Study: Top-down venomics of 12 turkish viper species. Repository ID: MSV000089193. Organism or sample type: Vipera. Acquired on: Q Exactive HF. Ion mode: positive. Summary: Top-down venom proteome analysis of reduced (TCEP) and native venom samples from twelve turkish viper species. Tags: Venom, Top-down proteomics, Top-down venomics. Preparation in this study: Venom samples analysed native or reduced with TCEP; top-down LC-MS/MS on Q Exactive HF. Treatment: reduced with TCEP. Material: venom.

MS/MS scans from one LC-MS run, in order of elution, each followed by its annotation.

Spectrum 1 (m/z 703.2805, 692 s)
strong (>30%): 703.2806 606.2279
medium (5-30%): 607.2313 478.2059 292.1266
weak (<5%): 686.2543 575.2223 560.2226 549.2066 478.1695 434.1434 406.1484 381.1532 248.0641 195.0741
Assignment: C32H40N8NaO9+; most likely C32H40N8O9 as [M+Na]+. No structure assigned.
Annotated peaks: 560.2226: C26H31N7NaO6+; 606.2279: C27H33N7NaO8+ loss of C5H7NO; 686.2543: C32H37N7NaO9+ loss of NH3; 703.2806: C32H40N8NaO9+ precursor
Structure candidates for C32H40N8O9 [M+Na]+, most likely first: NC(=O)CC(NC(=O)C1CCC(=O)N1)C(=O)NC(Cc1c[nH]c2ccccc12)C(=O)N1CCCC1C(=O)NCC(=O)N1CCCC1C(=O)O (in silico) (21%); something else (79%)

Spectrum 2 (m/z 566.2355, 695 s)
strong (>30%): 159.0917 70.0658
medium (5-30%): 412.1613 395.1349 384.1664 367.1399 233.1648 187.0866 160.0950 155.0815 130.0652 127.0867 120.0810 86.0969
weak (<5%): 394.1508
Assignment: C27H32N7O7+; most likely C27H31N7O7 as [M+H]+. No structure assigned. Class: Carboxylic acids and derivatives.
Annotated peaks: 70.0658: C4H8N+; 86.0969: C5H12N+; 120.0810: C8H10N+; 127.0867: C6H11N2O+; 130.0652: C9H8N+; 155.0815: C7H11N2O2+; 159.0917: C10H11N2+; 187.0866: C11H11N2O+; 233.1648: C14H21N2O+; 384.1664: C19H22N5O4+; 394.1508: C20H20N5O4+; 412.1613: C20H22N5O5+

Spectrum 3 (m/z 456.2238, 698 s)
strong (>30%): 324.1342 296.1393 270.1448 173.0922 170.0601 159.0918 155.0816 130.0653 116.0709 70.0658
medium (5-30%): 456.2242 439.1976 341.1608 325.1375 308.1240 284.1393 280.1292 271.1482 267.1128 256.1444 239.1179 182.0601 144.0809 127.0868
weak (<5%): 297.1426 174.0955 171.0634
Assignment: C23H30N5O5+; most likely C23H29N5O5 as [M+H]+. No structure assigned. Class: Polypeptides.
Annotated peaks: 70.0658: C4H8N+; 116.0709: C5H10NO2+; 127.0868: C6H11N2O+; 130.0653: C9H8N+; 144.0809: C10H10N+; 155.0816: C7H11N2O2+; 159.0918: C10H11N2+; 170.0601: C11H8NO+; 173.0922: C7H13N2O3+; 182.0601: C12H8NO+; 239.1179: C15H15N2O+; 256.1444: C15H18N3O+; 267.1128: C16H15N2O2+; 270.1448: C12H20N3O4+; 280.1292: C13H18N3O4+; 284.1393: C16H18N3O2+; 296.1393: C17H18N3O2+; 308.1240: C14H18N3O5+; 324.1342: C18H18N3O3+; 341.1608: C18H21N4O3+; 439.1976: C23H27N4O5+ loss of NH3; 456.2242: C23H30N5O5+ precursor
Structure candidates for C23H29N5O5 [M+H]+, most likely first: NC(Cc1c[nH]c2ccccc12)C(=O)N1CCCC1C(=O)NCC(=O)N1CCCC1C(=O)O (in silico) (16%); something else (84%)

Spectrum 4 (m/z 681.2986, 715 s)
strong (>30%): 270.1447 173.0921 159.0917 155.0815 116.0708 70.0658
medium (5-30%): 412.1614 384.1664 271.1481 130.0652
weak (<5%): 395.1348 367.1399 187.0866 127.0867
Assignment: C32H41N8O9+; most likely C32H40N8O9 as [M+H]+. No structure assigned. Class: Polypeptides.
Annotated peaks: 70.0658: C4H8N+; 116.0708: C5H10NO2+; 127.0867: C6H11N2O+; 130.0652: C9H8N+; 155.0815: C7H11N2O2+; 159.0917: C10H11N2+; 173.0921: C7H13N2O3+; 187.0866: C11H11N2O+; 270.1447: C12H20N3O4+
Structure candidates for C32H40N8O9 [M+H]+, most likely first: NC(=O)CC(NC(=O)C1CCC(=O)N1)C(=O)NC(Cc1c[nH]c2ccccc12)C(=O)N1CCCC1C(=O)NCC(=O)N1CCCC1C(=O)O (in silico) (21%); something else (79%)

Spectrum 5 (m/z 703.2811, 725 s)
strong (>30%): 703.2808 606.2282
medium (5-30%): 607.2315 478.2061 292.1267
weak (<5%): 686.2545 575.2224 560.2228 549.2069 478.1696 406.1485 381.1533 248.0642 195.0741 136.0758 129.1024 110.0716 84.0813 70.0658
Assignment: C32H40N8NaO9+; most likely C32H40N8O9 as [M+Na]+. No structure assigned. Class: Polypeptides.
Annotated peaks: 70.0658: C4H8N+; 84.0813: C5H10N+; 110.0716: C5H8N3+; 129.1024: C6H13N2O+; 136.0758: C8H10NO+; 560.2228: C26H31N7NaO6+; 606.2282: C27H33N7NaO8+ loss of C5H7NO; 686.2545: C32H37N7NaO9+ loss of NH3; 703.2808: C32H40N8NaO9+ precursor
Structure candidates for C32H40N8O9 [M+Na]+, most likely first: NC(=O)CC(NC(=O)C1CCC(=O)N1)C(=O)NC(Cc1c[nH]c2ccccc12)C(=O)N1CCCC1C(=O)NCC(=O)N1CCCC1C(=O)O (in silico) (21%); something else (79%)

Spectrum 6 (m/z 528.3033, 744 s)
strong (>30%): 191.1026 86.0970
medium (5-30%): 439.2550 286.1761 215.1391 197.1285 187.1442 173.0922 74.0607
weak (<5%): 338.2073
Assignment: C24H42N5O8+; most likely C24H41N5O8 as [M+H]+. No structure assigned. Class: Polypeptides.
Annotated peaks: 74.0607: C3H8NO+; 86.0970: C5H12N+; 173.0922: C7H13N2O3+; 187.1442: C9H19N2O2+; 191.1026: C7H15N2O4+; 197.1285: C10H17N2O2+; 215.1391: C10H19N2O3+; 286.1761: C13H24N3O4+; 338.2073: C17H28N3O4+; 439.2550: C21H35N4O6+ loss of C3H7NO2

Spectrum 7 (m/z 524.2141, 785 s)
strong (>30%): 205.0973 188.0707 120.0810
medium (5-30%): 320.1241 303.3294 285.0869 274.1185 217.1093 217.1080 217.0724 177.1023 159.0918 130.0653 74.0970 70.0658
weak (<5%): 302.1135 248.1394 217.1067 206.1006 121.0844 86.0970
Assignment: C26H30N5O7+; most likely C26H29N5O7 as [M+H]+. No structure assigned. Class: Polypeptides.
Annotated peaks: 70.0658: C4H8N+; 74.0970: C4H12N+; 86.0970: C5H12N+; 120.0810: C8H10N+; 130.0653: C9H8N+; 159.0918: C10H11N2+; 177.1023: C10H13N2O+; 188.0707: C11H10NO2+; 205.0973: C11H13N2O2+; 217.0724: C10H9N4O2+; 217.1093: C11H13N4O+; 248.1394: C13H18N3O2+; 274.1185: C14H16N3O3+; 285.0869: C15H13N2O4+; 302.1135: C15H16N3O4+; 320.1241: C15H18N3O5+
Structure candidates for C26H29N5O7 [M+H]+, most likely first: NC(Cc1ccccc1)C(=O)NCC(=O)NC(CC(=O)O)C(=O)NC(Cc1c[nH]c2ccccc12)C(=O)O (in silico) (19%); NCC(=O)NC(Cc1ccccc1)C(=O)NC(CC(=O)O)C(=O)NC(Cc1c[nH]c2ccccc12)C(=O)O (in silico) (4%); something else (77%)

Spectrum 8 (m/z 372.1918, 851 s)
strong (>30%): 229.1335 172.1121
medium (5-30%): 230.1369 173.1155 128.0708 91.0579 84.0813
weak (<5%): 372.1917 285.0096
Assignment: C20H26N3O4+; most likely C20H25N3O4 as [M+H]+. No structure assigned.
Annotated peaks: 84.0813: C5H10N+; 128.0708: C6H10NO2+; 172.1121: C12H14N+; 229.1335: C14H17N2O+; 372.1917: C20H26N3O4+ precursor
